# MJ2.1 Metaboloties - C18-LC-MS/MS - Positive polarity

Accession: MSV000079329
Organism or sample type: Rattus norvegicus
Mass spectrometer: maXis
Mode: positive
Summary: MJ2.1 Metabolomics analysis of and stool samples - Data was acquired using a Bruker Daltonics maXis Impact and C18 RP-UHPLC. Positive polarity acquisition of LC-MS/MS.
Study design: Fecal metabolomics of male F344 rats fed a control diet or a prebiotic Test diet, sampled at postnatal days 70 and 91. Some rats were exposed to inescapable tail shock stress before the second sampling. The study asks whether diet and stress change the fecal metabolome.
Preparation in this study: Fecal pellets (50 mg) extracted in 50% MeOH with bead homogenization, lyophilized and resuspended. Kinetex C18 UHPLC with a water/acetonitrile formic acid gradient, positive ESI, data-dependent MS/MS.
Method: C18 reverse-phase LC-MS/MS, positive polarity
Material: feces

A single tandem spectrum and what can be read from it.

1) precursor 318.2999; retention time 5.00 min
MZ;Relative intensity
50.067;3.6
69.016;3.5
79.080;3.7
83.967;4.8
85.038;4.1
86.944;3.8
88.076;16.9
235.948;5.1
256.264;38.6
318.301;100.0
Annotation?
Ion formula C18H40NO3+; adduct and structure open.
Annotated peaks: 88.076 C4H10NO+ | 256.264 C16H34NO+ | 318.301 precursor
